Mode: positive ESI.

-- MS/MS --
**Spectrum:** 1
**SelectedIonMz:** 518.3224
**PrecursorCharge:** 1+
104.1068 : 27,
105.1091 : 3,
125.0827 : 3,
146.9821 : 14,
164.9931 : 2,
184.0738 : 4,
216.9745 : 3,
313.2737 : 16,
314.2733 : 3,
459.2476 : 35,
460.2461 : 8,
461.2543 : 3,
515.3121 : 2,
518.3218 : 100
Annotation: Composition C24H50NNaO7P+; not identified further. Class: Glycerophospholipids. tR 414 s.
Peaks: 518.3218: C24H50NNaO7P+ precursor | 460.2461: C20H40NNaO7P+ (loss of C4H10) | 459.2476: C21H41NaO7P+ (loss of C3H9N) | 313.2737: C19H37O3+ | 164.9931: C2H7NaO5P+ | 146.9821: C2H5NaO4P+ | 104.1068: C5H14NO+

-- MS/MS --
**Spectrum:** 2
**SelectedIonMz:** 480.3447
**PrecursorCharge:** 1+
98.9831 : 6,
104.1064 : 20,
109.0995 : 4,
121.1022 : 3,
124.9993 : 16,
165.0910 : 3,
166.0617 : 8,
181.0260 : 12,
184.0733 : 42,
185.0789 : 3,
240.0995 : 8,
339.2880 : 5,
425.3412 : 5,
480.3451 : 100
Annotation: C24H51NO6P+; most likely C24H50NO6P as [M+H]+. No structure assigned. Class: Glycerophospholipids. tR 433 s.
Peaks: 480.3451: C24H51NO6P+ precursor | 425.3412: C22H50O5P+ (loss of C2HNO) | 339.2880: C21H39O3+ | 240.0995: C8H19NO5P+ | 184.0733: C5H15NO4P+ | 181.0260: C5H10O5P+ | 166.0617: C5H13NO3P+ | 165.0910: C10H13O2+ | 124.9993: C2H6O4P+ | 121.1022: C9H13+ | 104.1064: C5H14NO+ | 98.9831: H4O4P+

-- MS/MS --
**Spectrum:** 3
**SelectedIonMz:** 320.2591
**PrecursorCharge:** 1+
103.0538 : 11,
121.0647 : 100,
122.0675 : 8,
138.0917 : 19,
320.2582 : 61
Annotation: C20H33NO2, [M+H]+, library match (level 2). SMILES c1(O)ccc(CCNC(=O)CCCCCCCCCCC)cc1 Chain, branch and double-bond positions are not determined. tR 450 s.
Peaks: 320.2582: C20H34NO2+ precursor | 138.0917: C8H12NO+ | 121.0647: C8H9O+ | 103.0538: C8H7+

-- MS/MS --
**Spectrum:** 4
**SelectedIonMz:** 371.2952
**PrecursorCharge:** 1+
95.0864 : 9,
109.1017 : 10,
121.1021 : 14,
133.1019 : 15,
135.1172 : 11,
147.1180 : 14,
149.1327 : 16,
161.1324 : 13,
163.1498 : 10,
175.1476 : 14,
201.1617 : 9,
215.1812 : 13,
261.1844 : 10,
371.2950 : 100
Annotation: Composition C25H39O2+; not identified further. Class: Steroids and steroid derivatives. tR 453 s.
Peaks: 371.2950: C25H39O2+ precursor | 261.1844: C17H25O2+ | 175.1476: C13H19+ | 161.1324: C12H17+ | 149.1327: C11H17+ | 135.1172: C10H15+ | 133.1019: C10H13+ | 121.1021: C9H13+ | 109.1017: C8H13+ | 95.0864: C7H11+

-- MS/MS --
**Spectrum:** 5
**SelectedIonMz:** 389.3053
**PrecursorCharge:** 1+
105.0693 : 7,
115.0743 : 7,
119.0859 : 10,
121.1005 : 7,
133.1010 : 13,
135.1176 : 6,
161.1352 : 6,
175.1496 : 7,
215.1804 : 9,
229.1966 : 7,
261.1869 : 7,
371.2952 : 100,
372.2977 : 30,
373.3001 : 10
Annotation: Composition C25H41O3+; not identified further. Class: Steroids and steroid derivatives. tR 453 s.
Peaks: 371.2952: C25H39O2+ (loss of H2O) | 215.1804: C16H23+ | 135.1176: C10H15+ | 133.1010: C10H13+ | 121.1005: C9H13+ | 119.0859: C9H11+ | 115.0743: C6H11O2+ | 105.0693: C8H9+
Possible structures for C25H42O4 [M+H-H2O]+ (probability): 23% Methyl Deoxycholate, COC(=O)CCC(C)C1CCC2C3CCC4CC(O)CCC4(C)C3CC(O)C12C | 3% COC1CCC2(C)C(CCC3C2CC(O)C2(C)C(C(C)CCC(=O)O)CCC32)C1 | 74% none of these

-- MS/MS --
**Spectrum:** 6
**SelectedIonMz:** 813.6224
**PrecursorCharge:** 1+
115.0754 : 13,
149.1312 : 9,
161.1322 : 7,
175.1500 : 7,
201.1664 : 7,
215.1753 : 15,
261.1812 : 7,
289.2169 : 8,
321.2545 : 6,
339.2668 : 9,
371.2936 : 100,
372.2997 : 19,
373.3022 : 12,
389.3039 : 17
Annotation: Composition C50H85O8+; not identified further. Class: Steroids and steroid derivatives. tR 454 s.
Peaks: 389.3039: C25H41O3+ | 371.2936: C25H39O2+ | 339.2668: C24H35O+ | 289.2169: C19H29O2+ | 161.1322: C12H17+ | 115.0754: C6H11O2+
Possible structures for C25H42O4 [2M+H]+ (probability): 21% COC(=O)CCC(C)C1CCC2C3CC(O)C4CC(O)CCC4(C)C3CCC12C | 14% COC(=O)CCC(C)C1CCC2C3C(O)CC4CC(O)CCC4(C)C3CCC12C | 4% Methyl Deoxycholate, COC(=O)CCC(C)C1CCC2C3CCC4CC(O)CCC4(C)C3CC(O)C12C | 4% COC(=O)CCC(C)C1CCC2C3CCC4CC(O)CCC4(C)C3C(O)CC12C | 3% COC(=O)CCC(C)C1CCC2C3CCC4(O)CC(O)CCC4(C)C3CCC12C | 54% none of these

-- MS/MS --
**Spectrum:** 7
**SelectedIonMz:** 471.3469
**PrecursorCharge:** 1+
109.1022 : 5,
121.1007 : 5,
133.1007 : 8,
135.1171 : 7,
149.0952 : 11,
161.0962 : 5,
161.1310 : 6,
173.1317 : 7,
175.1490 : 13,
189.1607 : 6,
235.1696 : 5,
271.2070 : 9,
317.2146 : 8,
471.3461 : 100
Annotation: Level 3: C30H46O4 | [M+H]+ | enoxolone or isomer | CC1(C(=O)O)CCC2(C)CCC3(C)C(=CC(=O)C4C5(C)CCC(O)C(C)(C)C5CCC43C)C2C1 The isomer CC1(C(=O)O)CCC2(C)CCC3(C)C(=C2C1)CC(=O)C1C2(C)CCC(O)C(C)(C)C2CCC13C fits about as well. Belongs to Lipids and lipid-like molecules > Prenol lipids. tR 456 s.
Peaks: 471.3461: C30H47O4+ precursor | 271.2070: C19H27O+ | 235.1696: C15H23O2+ | 175.1490: C13H19+ | 173.1317: C13H17+ | 149.0952: C10H13O+ | 135.1171: C10H15+ | 133.1007: C10H13+ | 121.1007: C9H13+ | 109.1022: C8H13+

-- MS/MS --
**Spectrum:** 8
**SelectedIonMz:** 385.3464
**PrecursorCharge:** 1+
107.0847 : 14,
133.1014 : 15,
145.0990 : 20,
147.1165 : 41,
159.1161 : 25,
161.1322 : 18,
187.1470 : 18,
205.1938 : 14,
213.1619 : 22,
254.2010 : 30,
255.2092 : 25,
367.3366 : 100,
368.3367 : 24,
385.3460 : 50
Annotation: Composition C27H45O+; not identified further. tR 463 s.
Peaks: 385.3460: C27H45O+ precursor | 367.3366: C27H43+ (loss of H2O) | 255.2092: C19H27+ | 205.1938: C15H25+ | 187.1470: C14H19+ | 161.1322: C12H17+ | 159.1161: C12H15+ | 147.1165: C11H15+ | 133.1014: C10H13+ | 107.0847: C8H11+

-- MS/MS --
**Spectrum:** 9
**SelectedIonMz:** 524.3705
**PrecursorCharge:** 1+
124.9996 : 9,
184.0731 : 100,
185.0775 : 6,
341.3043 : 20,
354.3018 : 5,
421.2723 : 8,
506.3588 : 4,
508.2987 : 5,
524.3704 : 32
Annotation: Composition C26H55NO7P+; not identified further. Class: Glycerophospholipids. tR 466 s.
Peaks: 524.3704: C26H55NO7P+ precursor | 506.3588: C26H53NO6P+ (loss of H2O) | 421.2723: C21H42O6P+ | 354.3018: C21H40NO3+ | 341.3043: C21H41O3+ | 184.0731: C5H15NO4P+ | 124.9996: C2H6O4P+

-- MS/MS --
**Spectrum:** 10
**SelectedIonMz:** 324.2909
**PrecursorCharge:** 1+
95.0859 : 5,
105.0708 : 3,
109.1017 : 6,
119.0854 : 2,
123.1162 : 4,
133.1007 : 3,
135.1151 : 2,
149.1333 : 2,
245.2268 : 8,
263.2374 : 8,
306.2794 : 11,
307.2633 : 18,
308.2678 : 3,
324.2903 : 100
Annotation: Composition C20H38NO2+; not identified further. tR 483 s.
Peaks: 324.2903: C20H38NO2+ precursor | 307.2633: C20H35O2+ (loss of NH3) | 306.2794: C20H36NO+ (loss of H2O) | 263.2374: C18H31O+ (loss of C2H7NO) | 245.2268: C18H29+ (loss of C2H9NO2) | 149.1333: C11H17+ | 133.1007: C10H13+ | 123.1162: C9H15+ | 119.0854: C9H11+ | 109.1017: C8H13+ | 105.0708: C8H9+ | 95.0859: C7H11+

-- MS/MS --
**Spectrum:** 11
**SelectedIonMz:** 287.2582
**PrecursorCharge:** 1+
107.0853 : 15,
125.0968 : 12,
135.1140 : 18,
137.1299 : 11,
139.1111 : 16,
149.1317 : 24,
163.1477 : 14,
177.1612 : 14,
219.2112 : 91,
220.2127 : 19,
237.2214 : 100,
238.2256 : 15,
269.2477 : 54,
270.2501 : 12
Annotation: Level 3: related to the [M+H]+ ion of Methyl 12-hydroxyoctadecanoate, CCCCCCC(O)CCCCCCCCCCC(=O)OC, with -C2H4 (-28.0313 Da). Ion C17H35O3+, neutral C17H34O3. Treat the relationship as a lead only. tR 510 s.
Peaks: 269.2477: C17H33O2+ (loss of H2O) | 237.2214: C16H29O+ (loss of CH6O2) | 219.2112: C16H27+ (loss of CH8O3) | 149.1317: C11H17+ | 139.1111: C9H15O+ | 125.0968: C8H13O+ | 107.0853: C8H11+

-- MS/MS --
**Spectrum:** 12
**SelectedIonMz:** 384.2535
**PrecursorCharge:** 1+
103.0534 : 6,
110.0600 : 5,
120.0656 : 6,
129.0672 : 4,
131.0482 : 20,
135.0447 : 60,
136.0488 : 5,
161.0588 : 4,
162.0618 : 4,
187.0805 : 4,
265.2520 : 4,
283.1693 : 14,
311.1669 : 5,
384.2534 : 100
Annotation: Level 3: C24H33NO3 | [M+H]+ | guineensine or isomer | CC(C)CNC(=O)C=CC=CCCCCCCC=Cc1ccc2c(c1)OCO2 Branching and double-bond position are not determined by this spectrum. tR 520 s.
Peaks: 384.2534: C24H34NO3+ precursor | 283.1693: C19H23O2+ | 161.0588: C10H9O2+ | 135.0447: C8H7O2+ | 131.0482: C9H7O+ | 110.0600: C6H8NO+ | 103.0534: C8H7+

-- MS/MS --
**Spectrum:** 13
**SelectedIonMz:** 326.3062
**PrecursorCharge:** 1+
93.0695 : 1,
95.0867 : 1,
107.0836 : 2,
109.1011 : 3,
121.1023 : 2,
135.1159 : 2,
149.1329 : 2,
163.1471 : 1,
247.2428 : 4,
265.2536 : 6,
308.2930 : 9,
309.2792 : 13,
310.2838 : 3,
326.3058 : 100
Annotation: Composition C20H40NO2+; not identified further. tR 528 s.
Peaks: 326.3058: C20H40NO2+ precursor | 309.2792: C20H37O2+ (loss of NH3) | 308.2930: C20H38NO+ (loss of H2O) | 265.2536: C18H33O+ (loss of C2H7NO) | 247.2428: C18H31+ (loss of C2H9NO2) | 163.1471: C12H19+ | 149.1329: C11H17+ | 135.1159: C10H15+ | 109.1011: C8H13+ | 93.0695: C7H9+

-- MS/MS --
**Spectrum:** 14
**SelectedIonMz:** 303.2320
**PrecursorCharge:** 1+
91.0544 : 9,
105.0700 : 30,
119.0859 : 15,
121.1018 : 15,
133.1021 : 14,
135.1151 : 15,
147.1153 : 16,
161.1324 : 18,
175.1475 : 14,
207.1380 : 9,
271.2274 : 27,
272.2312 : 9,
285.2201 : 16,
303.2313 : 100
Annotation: Composition C20H31O2+; not identified further. tR 529 s.
Peaks: 303.2313: C20H31O2+ precursor | 285.2201: C20H29O+ (loss of H2O) | 207.1380: C13H19O2+ (loss of C7H12) | 175.1475: C13H19+ | 161.1324: C12H17+ | 133.1021: C10H13+ | 121.1018: C9H13+ | 119.0859: C9H11+ | 105.0700: C8H9+ | 91.0544: C7H7+

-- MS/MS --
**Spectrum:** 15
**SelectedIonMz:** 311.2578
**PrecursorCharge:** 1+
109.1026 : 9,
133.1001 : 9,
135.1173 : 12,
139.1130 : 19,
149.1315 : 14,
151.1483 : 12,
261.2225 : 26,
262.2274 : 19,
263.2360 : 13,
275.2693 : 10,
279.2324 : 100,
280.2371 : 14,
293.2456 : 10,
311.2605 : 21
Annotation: Composition C19H35O3+; not identified further. Class: Fatty Acyls. tR 550 s.
Peaks: 311.2605: C19H35O3+ precursor | 293.2456: C19H33O2+ (loss of H2O) | 279.2324: C18H31O2+ (loss of CH4O) | 263.2360: C18H31O+ (loss of CH4O2) | 262.2274: C18H30O+• | 261.2225: C18H29O+ (loss of CH6O2) | 151.1483: C11H19+ | 149.1315: C11H17+ | 135.1173: C10H15+ | 133.1001: C10H13+

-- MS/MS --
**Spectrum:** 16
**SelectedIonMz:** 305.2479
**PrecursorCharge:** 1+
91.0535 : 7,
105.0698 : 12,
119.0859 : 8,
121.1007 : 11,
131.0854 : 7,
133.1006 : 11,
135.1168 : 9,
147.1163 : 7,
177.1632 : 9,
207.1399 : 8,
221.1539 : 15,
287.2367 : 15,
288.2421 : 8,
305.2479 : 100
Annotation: FA 20:4, C20H32O2, [M+H]+ (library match). Double-bond position and branching are not determined. tR 561 s.
Peaks: 305.2479: C20H33O2+ precursor | 287.2367: C20H31O+ (loss of H2O) | 221.1539: C14H21O2+ (loss of C6H12) | 177.1632: C13H21+ | 147.1163: C11H15+ | 135.1168: C10H15+ | 133.1006: C10H13+ | 131.0854: C10H11+ | 121.1007: C9H13+ | 119.0859: C9H11+ | 105.0698: C8H9+

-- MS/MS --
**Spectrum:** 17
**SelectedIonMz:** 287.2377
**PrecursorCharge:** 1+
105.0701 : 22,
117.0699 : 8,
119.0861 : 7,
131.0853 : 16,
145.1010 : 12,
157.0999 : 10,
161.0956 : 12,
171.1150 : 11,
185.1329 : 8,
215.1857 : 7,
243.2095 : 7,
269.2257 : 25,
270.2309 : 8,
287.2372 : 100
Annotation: Composition C20H31O+; not identified further. tR 563 s.
Peaks: 287.2372: C20H31O+ precursor | 269.2257: C20H29+ (loss of H2O) | 243.2095: C18H27+ (loss of C2H4O) | 185.1329: C14H17+ | 161.0956: C11H13O+ | 145.1010: C11H13+ | 131.0853: C10H11+ | 119.0861: C9H11+ | 117.0699: C9H9+ | 105.0701: C8H9+

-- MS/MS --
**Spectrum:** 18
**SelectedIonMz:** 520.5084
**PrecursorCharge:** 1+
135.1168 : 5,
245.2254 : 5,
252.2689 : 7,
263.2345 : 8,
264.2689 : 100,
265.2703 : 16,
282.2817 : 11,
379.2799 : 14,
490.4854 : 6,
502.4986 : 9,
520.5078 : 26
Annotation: Composition C34H66NO2+; not identified further. Class: Sphingolipids. tR 596 s.
Peaks: 520.5078: C34H66NO2+ precursor | 502.4986: C34H64NO+ (loss of H2O) | 264.2689: C18H34N+ | 252.2689: C17H34N+ | 245.2254: C18H29+ | 135.1168: C10H15+

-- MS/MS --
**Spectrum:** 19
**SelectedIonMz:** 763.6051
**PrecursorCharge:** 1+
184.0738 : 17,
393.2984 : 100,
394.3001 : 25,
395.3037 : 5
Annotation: Composition C44H84NaO8+; not identified further. tR 619 s.
Peaks: 184.0738: C9H12O4+•

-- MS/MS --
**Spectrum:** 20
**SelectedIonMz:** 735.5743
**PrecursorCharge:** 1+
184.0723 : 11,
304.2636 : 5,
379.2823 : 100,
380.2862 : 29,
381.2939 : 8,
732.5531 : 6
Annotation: Composition C42H80NaO8+; not identified further. Class: Glycerolipids. tR 646 s.
Peaks: 184.0723: C9H12O4+•

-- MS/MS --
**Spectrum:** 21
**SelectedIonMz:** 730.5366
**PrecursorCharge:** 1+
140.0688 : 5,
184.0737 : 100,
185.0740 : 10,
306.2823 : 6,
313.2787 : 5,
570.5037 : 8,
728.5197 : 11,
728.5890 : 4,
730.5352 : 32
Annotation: C40H77NO8P+; most likely C40H76NO8P as [M+H]+. No structure assigned. Class: Glycerophospholipids. tR 654 s.
Peaks: 730.5352: C40H77NO8P+ precursor | 570.5037: C34H69NO3P+ | 184.0737: C5H15NO4P+

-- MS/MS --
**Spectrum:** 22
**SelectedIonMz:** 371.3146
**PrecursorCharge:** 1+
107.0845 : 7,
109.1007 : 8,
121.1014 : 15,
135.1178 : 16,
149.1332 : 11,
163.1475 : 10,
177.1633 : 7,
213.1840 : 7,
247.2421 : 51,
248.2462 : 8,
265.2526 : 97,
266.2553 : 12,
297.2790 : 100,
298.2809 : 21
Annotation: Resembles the [M+H]+ spectrum of Methyl 12-hydroxyoctadecanoate (CCCCCCC(O)CCCCCCCCCCC(=O)OC, m/z 315.2894); the precursor differs by +C3H4O. So [M+H]+ of C22H42O4. The link is tentative. tR 670 s.
Peaks: 297.2790: C19H37O2+ (loss of C3H6O2) | 265.2526: C18H33O+ | 213.1840: C13H25O2+ | 177.1633: C13H21+ | 163.1475: C12H19+ | 149.1332: C11H17+ | 135.1178: C10H15+ | 121.1014: C9H13+ | 109.1007: C8H13+ | 107.0845: C8H11+

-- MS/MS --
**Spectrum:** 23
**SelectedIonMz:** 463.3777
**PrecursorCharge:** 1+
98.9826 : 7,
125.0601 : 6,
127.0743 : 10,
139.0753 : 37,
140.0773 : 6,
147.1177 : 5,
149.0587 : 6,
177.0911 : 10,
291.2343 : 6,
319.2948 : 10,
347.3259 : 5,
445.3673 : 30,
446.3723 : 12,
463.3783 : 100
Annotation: Best ion formula, uncertain: C29H51O4+. tR 684 s.
Peaks: 463.3783: C29H51O4+ precursor | 445.3673: C29H49O3+ (loss of H2O) | 177.0911: C11H13O2+ | 149.0587: C9H9O2+ | 147.1177: C11H15+ | 139.0753: C8H11O2+ | 127.0743: C7H11O2+ | 125.0601: C7H9O2+

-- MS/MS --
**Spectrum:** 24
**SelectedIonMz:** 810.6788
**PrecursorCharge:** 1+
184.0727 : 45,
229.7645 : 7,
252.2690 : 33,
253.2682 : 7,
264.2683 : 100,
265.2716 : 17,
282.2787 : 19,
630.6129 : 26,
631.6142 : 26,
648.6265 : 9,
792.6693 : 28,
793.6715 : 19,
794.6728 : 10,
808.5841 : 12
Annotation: HexCer 18:1;O2/24:1, C48H91NO8, [M+H]+; hexosylceramide by its class-specific fragments. Double-bond positions are not determined. tR 696 s.
Peaks: 792.6693: C48H90NO7+ (loss of H2O) | 648.6265: C42H82NO3+ | 631.6142: C46H79+ | 630.6129: C46H78+• | 282.2787: C18H36NO+ | 264.2683: C18H34N+ | 252.2690: C17H34N+

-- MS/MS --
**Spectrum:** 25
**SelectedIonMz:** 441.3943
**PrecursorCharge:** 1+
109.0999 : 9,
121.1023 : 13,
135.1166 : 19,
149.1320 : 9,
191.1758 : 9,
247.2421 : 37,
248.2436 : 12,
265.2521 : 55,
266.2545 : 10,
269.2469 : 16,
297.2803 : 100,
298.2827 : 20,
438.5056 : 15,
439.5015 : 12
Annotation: C27H53O4+; most likely C27H52O4 as [M+H]+. No structure assigned. Class: Fatty Acyls. tR 765 s.
Peaks: 297.2803: C19H37O2+ | 269.2469: C17H33O2+ | 265.2521: C18H33O+ | 149.1320: C11H17+ | 135.1166: C10H15+

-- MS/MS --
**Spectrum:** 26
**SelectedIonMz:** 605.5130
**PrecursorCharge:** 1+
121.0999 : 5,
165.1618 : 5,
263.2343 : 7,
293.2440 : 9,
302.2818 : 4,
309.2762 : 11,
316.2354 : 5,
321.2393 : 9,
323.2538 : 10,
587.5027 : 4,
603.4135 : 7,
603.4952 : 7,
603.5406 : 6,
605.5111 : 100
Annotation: C36H70NaO5+; most likely C36H70O5 as [M+Na]+. No structure assigned. Class: Fatty Acyls. This ion alone may not settle the call. tR 782 s.
Peaks: 605.5111: C36H70NaO5+ precursor | 587.5027: C36H68NaO4+ (loss of H2O) | 323.2538: C18H36NaO3+ | 321.2393: C18H34NaO3+ | 309.2762: C18H38NaO2+ | 293.2440: C17H34NaO2+ | 263.2343: C16H32NaO+

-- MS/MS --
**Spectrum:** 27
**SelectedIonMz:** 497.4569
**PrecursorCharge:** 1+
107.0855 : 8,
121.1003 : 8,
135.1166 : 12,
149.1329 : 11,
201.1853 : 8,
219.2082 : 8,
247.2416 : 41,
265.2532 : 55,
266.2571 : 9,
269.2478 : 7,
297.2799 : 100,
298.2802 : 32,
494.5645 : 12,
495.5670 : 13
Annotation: Composition C31H61O4+; not identified further. Class: Fatty Acyls. tR 782 s.
Peaks: 297.2799: C19H37O2+ | 269.2478: C17H33O2+ | 265.2532: C18H33O+ | 247.2416: C18H31+ | 201.1853: C12H25O2+ | 149.1329: C11H17+ | 135.1166: C10H15+ | 121.1003: C9H13+ | 107.0855: C8H11+

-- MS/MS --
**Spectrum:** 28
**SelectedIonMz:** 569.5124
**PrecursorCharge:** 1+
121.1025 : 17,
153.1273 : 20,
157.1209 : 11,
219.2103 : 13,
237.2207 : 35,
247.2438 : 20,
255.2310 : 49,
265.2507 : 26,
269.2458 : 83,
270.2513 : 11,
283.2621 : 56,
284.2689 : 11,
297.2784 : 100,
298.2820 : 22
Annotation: C35H69O5+; most likely C35H68O5 as [M+H]+. No structure assigned. Class: Fatty Acyls. tR 804 s.
Peaks: 297.2784: C19H37O2+ | 283.2621: C18H35O2+ | 269.2458: C17H33O2+ | 255.2310: C16H31O2+ | 237.2207: C16H29O+ | 219.2103: C16H27+ | 153.1273: C10H17O+

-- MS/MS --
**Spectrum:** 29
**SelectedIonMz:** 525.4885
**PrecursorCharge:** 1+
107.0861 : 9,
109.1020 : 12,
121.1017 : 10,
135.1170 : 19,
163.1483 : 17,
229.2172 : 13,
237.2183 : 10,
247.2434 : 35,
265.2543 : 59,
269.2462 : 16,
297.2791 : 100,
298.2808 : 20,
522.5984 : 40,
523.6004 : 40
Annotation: Composition C33H65O4+; not identified further. tR 806 s.
Peaks: 297.2791: C19H37O2+ | 269.2462: C17H33O2+ | 247.2434: C18H31+ | 229.2172: C14H29O2+ | 163.1483: C12H19+ | 135.1170: C10H15+ | 121.1017: C9H13+ | 109.1020: C8H13+ | 107.0861: C8H11+

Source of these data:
Organism: Homo sapiens
Mass spectrometer: maXis
Study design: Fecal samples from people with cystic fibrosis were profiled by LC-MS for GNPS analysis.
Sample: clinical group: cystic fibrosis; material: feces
Study: CF Fecal study
Repository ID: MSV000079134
